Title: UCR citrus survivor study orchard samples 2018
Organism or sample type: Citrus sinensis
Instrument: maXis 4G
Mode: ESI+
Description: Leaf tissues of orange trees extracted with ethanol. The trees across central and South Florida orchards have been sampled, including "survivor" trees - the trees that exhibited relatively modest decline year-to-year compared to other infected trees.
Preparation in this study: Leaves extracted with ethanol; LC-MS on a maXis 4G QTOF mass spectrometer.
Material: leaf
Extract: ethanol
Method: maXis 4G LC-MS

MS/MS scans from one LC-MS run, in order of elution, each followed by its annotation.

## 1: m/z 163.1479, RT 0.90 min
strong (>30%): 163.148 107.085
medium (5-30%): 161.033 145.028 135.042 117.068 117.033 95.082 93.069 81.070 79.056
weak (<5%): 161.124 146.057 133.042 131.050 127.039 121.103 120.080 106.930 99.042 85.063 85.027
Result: Composition C12H19+; not identified further.
Peaks: 163.148 = C12H19+ (precursor); 107.085 = C8H11+; 93.069 = C7H9+; 81.070 = C6H9+

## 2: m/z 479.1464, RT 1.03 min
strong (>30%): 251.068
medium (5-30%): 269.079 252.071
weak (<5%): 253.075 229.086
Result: Composition C28H24NaO6+; not identified further.
Peaks: 269.079 = C16H13O4+; 251.068 = C16H11O3+

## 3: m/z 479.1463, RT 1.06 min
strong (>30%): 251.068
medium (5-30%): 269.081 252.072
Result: Composition C28H24NaO6+; not identified further.
Peaks: 269.081 = C16H13O4+; 251.068 = C14H12NaO3+

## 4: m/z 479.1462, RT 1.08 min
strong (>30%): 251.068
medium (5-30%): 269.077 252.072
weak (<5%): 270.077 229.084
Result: Composition C28H24NaO6+; not identified further.
Peaks: 269.077 = C14H14NaO4+; 251.068 = C14H12NaO3+; 229.084 = C14H13O3+

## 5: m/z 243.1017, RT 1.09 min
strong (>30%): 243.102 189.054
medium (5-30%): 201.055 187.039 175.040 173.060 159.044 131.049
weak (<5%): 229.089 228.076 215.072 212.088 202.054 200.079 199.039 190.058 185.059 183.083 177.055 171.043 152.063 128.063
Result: Composition C15H15O3+; not identified further.
Peaks: 243.102 = C15H15O3+ (precursor); 189.054 = C11H9O3+; 187.039 = C11H7O3+; 185.059 = C12H9O2+; 177.055 = C10H9O3+; 173.060 = C11H9O2+; 171.043 = C11H7O2+; 159.044 = C10H7O2+; 131.049 = C9H7O+

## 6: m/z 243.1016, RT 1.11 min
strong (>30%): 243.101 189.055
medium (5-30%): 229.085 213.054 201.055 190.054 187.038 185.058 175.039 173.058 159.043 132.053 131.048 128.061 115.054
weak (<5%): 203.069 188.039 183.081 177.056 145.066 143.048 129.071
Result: Composition C15H15O3+; not identified further.
Peaks: 243.101 = C15H15O3+ (precursor); 229.085 = C14H13O3+; 213.054 = C13H9O3+; 203.069 = C12H11O3+; 189.055 = C11H9O3+; 187.038 = C11H7O3+; 185.058 = C12H9O2+; 175.039 = C10H7O3+; 173.058 = C11H9O2+; 159.043 = C10H7O2+; 143.048 = C10H7O+; 131.048 = C9H7O+; 115.054 = C9H7+

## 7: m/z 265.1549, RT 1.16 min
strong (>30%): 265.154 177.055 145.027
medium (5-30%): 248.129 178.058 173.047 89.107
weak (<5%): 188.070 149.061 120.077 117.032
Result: Best structure, with high confidence: Feruloylputrescine, COc1cc(C=CC(=O)NCCCCN)ccc1O (C14H20N2O3, [M+H]+).
Candidates for C14H20N2O3 [M+H]+, with the chance of each: Feruloylputrescine, COc1cc(C=CC(=O)NCCCCN)ccc1O: 0.95; not listed: 0.05
Peaks: 265.154 = C14H21N2O3+ (precursor); 188.070 = C11H10NO2+; 177.055 = C10H9O3+ feruloyl acylium; 145.027 = C9H5O2+; 117.032 = C8H5O+; 89.107 = C4H13N2+

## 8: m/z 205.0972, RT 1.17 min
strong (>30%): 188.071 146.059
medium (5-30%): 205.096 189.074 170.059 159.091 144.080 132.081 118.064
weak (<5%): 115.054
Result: C11H12N2O2, seen as [M+H]+. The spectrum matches Tryptophan, NC(Cc1c[nH]c2ccccc12)C(=O)O (MSI level 2). The isomer O=C(O)CNCc1c[nH]c2ccccc12 fits about as well.
Peaks: 205.096 = C11H13N2O2+ (precursor); 188.071 = C11H10NO2+; 170.059 = C11H8NO+; 159.091 = C10H11N2+; 146.059 = C9H8NO+; 144.080 = C10H10N+; 132.081 = C9H10N+; 118.064 = C8H8N+; 115.054 = C9H7+

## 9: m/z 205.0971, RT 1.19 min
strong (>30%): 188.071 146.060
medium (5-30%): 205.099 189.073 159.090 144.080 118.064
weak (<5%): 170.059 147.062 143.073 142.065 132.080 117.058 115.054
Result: Putatively Tryptophan (C11H12N2O2, [M+H]+): NC(Cc1c[nH]c2ccccc12)C(=O)O Ambiguous: O=C(O)CNCc1c[nH]c2ccccc12 fits too.
Peaks: 205.099 = C11H13N2O2+ (precursor); 170.059 = C11H8NO+; 159.090 = C10H11N2+; 146.060 = C9H8NO+; 144.080 = C10H10N+; 142.065 = C10H8N+; 132.080 = C9H10N+; 118.064 = C8H8N+; 115.054 = C9H7+

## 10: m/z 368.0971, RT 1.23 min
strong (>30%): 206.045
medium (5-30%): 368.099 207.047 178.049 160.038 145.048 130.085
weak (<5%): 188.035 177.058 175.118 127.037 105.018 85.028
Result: Likely formula C16H17NO9 ([M+H]+, ion C16H18NO9+).
Candidates for C16H17NO9 [M+H]+, with the chance of each: Xanthurenate-8-O-glucoside, O=C(O)c1cc(O)c2cccc(OC3OC(CO)C(O)C(O)C3O)c2n1: 0.16; not listed: 0.84
Peaks: 368.099 = C16H18NO9+ (precursor); 206.045 = C10H8NO4+; 178.049 = C9H8NO3+; 160.038 = C9H6NO2+; 145.048 = C6H9O4+; 130.085 = C6H12NO2+; 105.018 = C3H5O4+; 85.028 = C4H5O2+

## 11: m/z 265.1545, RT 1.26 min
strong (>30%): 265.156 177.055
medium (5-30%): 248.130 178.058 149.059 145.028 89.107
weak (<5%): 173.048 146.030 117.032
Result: [M+H]+ of Feruloylputrescine (C14H20N2O3); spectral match. COc1cc(C=CC(=O)NCCCCN)ccc1O.
Peaks: 265.156 = C14H21N2O3+ (precursor); 177.055 = C10H9O3+ feruloyl acylium; 149.059 = C9H9O2+; 145.028 = C9H5O2+; 89.107 = C4H13N2+

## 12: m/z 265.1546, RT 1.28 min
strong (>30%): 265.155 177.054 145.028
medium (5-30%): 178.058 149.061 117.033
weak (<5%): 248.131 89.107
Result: [M+H]+, C14H20N2O3, COc1cc(C=CC(=O)NCCCCN)ccc1O, Feruloylputrescine [level 2].
Peaks: 265.155 = C14H21N2O3+ (precursor); 177.054 = C10H9O3+ feruloyl acylium; 145.028 = C9H5O2+; 117.033 = C8H5O+; 89.107 = C4H13N2+

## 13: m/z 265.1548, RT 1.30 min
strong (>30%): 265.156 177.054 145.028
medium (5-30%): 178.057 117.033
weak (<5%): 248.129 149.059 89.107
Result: [M+H]+ of Feruloylputrescine (C14H20N2O3); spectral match. COc1cc(C=CC(=O)NCCCCN)ccc1O.
Peaks: 265.156 = C14H21N2O3+ (precursor); 177.054 = C10H9O3+ feruloyl acylium; 149.059 = C9H9O2+; 145.028 = C9H5O2+; 117.033 = C8H5O+; 89.107 = C4H13N2+

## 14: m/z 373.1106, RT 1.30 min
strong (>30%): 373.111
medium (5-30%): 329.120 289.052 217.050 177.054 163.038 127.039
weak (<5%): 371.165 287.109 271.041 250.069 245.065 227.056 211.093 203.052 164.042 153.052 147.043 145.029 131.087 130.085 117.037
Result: Likely formula C14H22O10 ([M+Na]+, ion C14H22NaO10+).
Peaks: 373.111 = C14H22NaO10+ (precursor); 329.120 = C13H22NaO8+; 289.052 = C9H14NaO9+; 287.109 = C11H20NaO7+; 271.041 = C9H12NaO8+; 245.065 = C10H13O7+; 211.093 = C9H16NaO4+; 203.052 = C6H12NaO6+; 177.054 = C10H9O3+; 163.038 = C9H7O3+; 153.052 = C6H10NaO3+; 147.043 = C9H7O2+; 145.029 = C9H5O2+; 127.039 = C6H7O3+

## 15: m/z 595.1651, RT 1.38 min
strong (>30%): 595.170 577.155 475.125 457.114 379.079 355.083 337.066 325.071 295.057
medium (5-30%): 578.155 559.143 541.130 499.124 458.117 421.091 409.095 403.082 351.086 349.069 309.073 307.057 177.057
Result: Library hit: Vicenin 2; C27H30O15; [M+H]+; C1(O)C(O)C(CO)OC(c2c(O)c(C3OC(CO)C(O)C(O)C3O)c3oc(-c4ccc(O)cc4)cc(=O)c3c2O)C1O.
Peaks: 595.170 = C27H31O15+ (precursor); 577.155 = C27H29O14+; 559.143 = C27H27O13+; 541.130 = C27H25O12+; 499.124 = C25H23O11+; 409.095 = C15H21O13+; 351.086 = C20H15O6+; 325.071 = C18H13O6+; 309.073 = C18H13O5+

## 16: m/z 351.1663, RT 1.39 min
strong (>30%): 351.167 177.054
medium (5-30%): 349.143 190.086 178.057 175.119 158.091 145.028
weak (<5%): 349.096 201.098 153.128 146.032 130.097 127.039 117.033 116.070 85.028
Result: Likely formula C16H22N4O5 ([M+H]+, ion C16H23N4O5+).
Candidates for C16H22N4O5 [M+H]+, with the chance of each: COc1cc(C=CC(=O)NC(CCCNC(=N)N)C(=O)O)ccc1O (in silico): 0.13; not listed: 0.87
Peaks: 351.167 = C16H23N4O5+ (precursor); 201.098 = C7H13N4O3+; 190.086 = C11H12NO2+; 177.054 = C10H9O3+; 175.119 = C6H15N4O2+; 145.028 = C9H5O2+; 127.039 = C6H7O3+; 117.033 = C8H5O+; 116.070 = C5H10NO2+; 85.028 = C4H5O2+

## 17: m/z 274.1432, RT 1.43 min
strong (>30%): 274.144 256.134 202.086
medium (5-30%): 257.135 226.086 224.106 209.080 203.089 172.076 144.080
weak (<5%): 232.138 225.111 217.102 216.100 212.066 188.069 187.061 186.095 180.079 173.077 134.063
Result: Likely formula C16H19NO3 ([M+H]+, ion C16H20NO3+).
Candidates, with the chance of each: COc1c(CC2OC2(C)C)c(=O)n(C)c2ccccc12 as [M+H]+: 0.14; Edulinine, COc1c(CC(O)C(C)(C)O)c(=O)n(C)c2ccccc12 as [M+H-H2O]+: 0.11; Orijanone, COc1c(CC(=O)C(C)C)c(=O)n(C)c2ccccc12 as [M+H]+: 0.11; COc1c2c(nc3c(C)cccc13)OC(C(C)(C)O)C2 as [M+H]+ (in silico): 0.06; not listed: 0.58
Peaks: 274.144 = C16H20NO3+ (precursor); 256.134 = C16H18NO2+; 226.086 = C14H12NO2+; 224.106 = C15H14NO+; 216.100 = C13H14NO2+; 202.086 = C12H12NO2+; 172.076 = C11H10NO+; 144.080 = C10H10N+

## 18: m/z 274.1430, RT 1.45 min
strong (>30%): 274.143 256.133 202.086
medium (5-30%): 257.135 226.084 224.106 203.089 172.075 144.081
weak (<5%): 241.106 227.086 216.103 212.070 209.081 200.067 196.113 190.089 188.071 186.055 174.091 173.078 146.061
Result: Likely formula C16H19NO3 ([M+H]+, ion C16H20NO3+).
Candidates, with the chance of each: COc1c(CC2OC2(C)C)c(=O)n(C)c2ccccc12 as [M+H]+: 0.14; Edulinine, COc1c(CC(O)C(C)(C)O)c(=O)n(C)c2ccccc12 as [M+H-H2O]+: 0.11; Orijanone, COc1c(CC(=O)C(C)C)c(=O)n(C)c2ccccc12 as [M+H]+: 0.11; COc1c2c(nc3c(C)cccc13)OC(C(C)(C)O)C2 as [M+H]+ (in silico): 0.06; not listed: 0.58
Peaks: 274.143 = C16H20NO3+ (precursor); 256.133 = C16H18NO2+; 224.106 = C15H14NO+; 202.086 = C12H12NO2+; 174.091 = C11H12NO+; 172.075 = C11H10NO+; 144.081 = C10H10N+

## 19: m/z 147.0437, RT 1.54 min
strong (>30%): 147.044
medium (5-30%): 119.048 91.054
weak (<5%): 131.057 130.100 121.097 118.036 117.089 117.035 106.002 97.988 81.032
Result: Composition C9H7O2+; not identified further.
Peaks: 147.044 = C9H7O2+ (precursor); 119.048 = C8H7O+; 91.054 = C7H7+

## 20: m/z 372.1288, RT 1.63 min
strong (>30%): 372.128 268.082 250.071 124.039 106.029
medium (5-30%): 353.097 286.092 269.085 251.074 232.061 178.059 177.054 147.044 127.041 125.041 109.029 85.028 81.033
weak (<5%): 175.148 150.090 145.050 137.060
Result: Likely formula C16H21NO9 ([M+H]+, ion C16H22NO9+).
Candidates for C16H21NO9 [M+H]+, with the chance of each: CC(C)(OC1OC(COC(=O)c2cccnc2)C(O)C(O)C1O)C(=O)O (in silico): 0.13; not listed: 0.87
Peaks: 372.128 = C16H22NO9+ (precursor); 286.092 = C12H16NO7+; 268.082 = C12H14NO6+; 250.071 = C12H12NO5+; 177.054 = C10H9O3+; 150.090 = C9H12NO+; 147.044 = C9H7O2+; 145.050 = C6H9O4+; 124.039 = C6H6NO2+; 106.029 = C6H4NO+; 85.028 = C4H5O2+; 81.033 = C5H5O+

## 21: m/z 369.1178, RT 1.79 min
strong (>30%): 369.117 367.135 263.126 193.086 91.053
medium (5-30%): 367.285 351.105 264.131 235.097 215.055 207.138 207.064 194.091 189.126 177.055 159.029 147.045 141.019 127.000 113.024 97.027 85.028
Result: Composition C17H21O9+; not identified further.
Peaks: 369.117 = C17H21O9+ (precursor); 351.105 = C17H19O8+; 263.126 = C15H19O4+; 215.055 = C9H11O6+; 207.138 = C13H19O2+; 207.064 = C11H11O4+; 193.086 = C11H13O3+; 189.126 = C13H17O+; 177.055 = C10H9O3+; 141.019 = C6H5O4+; 113.024 = C5H5O3+; 97.027 = C5H5O2+; 91.053 = C7H7+; 85.028 = C4H5O2+

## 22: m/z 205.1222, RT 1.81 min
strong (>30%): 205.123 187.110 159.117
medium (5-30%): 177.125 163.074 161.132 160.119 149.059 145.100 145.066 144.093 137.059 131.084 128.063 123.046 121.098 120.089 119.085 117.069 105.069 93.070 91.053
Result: Composition C13H17O2+; not identified further.
Peaks: 205.123 = C13H17O2+ (precursor); 163.074 = C10H11O2+; 161.132 = C12H17+; 159.117 = C12H15+; 149.059 = C9H9O2+; 145.100 = C11H13+; 144.093 = C11H12+•; 137.059 = C8H9O2+; 131.084 = C10H11+; 119.085 = C9H11+; 117.069 = C9H9+; 105.069 = C8H9+; 93.070 = C7H9+

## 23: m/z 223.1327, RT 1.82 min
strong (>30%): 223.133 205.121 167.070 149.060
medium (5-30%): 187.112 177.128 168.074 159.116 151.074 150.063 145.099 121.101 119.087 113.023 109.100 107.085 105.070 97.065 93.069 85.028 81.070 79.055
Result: Composition C13H19O3+; not identified further.
Peaks: 223.133 = C13H19O3+ (precursor); 205.121 = C13H17O2+; 187.112 = C13H15O+; 167.070 = C9H11O3+; 159.116 = C12H15+; 151.074 = C9H11O2+; 149.060 = C9H9O2+; 121.101 = C9H13+; 113.023 = C5H5O3+; 109.100 = C8H13+; 107.085 = C8H11+; 105.070 = C8H9+; 97.065 = C6H9O+; 93.069 = C7H9+; 85.028 = C4H5O2+; 81.070 = C6H9+; 79.055 = C6H7+

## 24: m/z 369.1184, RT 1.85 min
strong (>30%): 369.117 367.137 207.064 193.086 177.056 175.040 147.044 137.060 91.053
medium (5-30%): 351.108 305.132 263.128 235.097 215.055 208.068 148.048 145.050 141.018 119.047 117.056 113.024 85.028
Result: Composition C17H21O9+; not identified further.
Peaks: 369.117 = C17H21O9+ (precursor); 351.108 = C17H19O8+; 263.128 = C15H19O4+; 235.097 = C13H15O4+; 215.055 = C9H11O6+; 207.064 = C11H11O4+; 193.086 = C11H13O3+; 147.044 = C9H7O2+; 145.050 = C6H9O4+; 141.018 = C6H5O4+; 113.024 = C5H5O3+; 91.053 = C7H7+; 85.028 = C4H5O2+

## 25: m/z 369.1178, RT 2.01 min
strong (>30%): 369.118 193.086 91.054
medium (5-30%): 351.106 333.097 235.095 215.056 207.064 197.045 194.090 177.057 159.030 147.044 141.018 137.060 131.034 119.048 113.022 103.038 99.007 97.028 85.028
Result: Composition C17H21O9+; not identified further.
Peaks: 369.118 = C17H21O9+ (precursor); 351.106 = C17H19O8+; 333.097 = C17H17O7+; 235.095 = C13H15O4+; 207.064 = C11H11O4+; 197.045 = C9H9O5+; 193.086 = C11H13O3+; 147.044 = C9H7O2+; 141.018 = C6H5O4+; 137.060 = C8H9O2+; 131.034 = C5H7O4+; 119.048 = C8H7O+; 113.022 = C5H5O3+; 103.038 = C4H7O3+; 99.007 = C4H3O3+; 97.028 = C5H5O2+; 91.054 = C7H7+; 85.028 = C4H5O2+
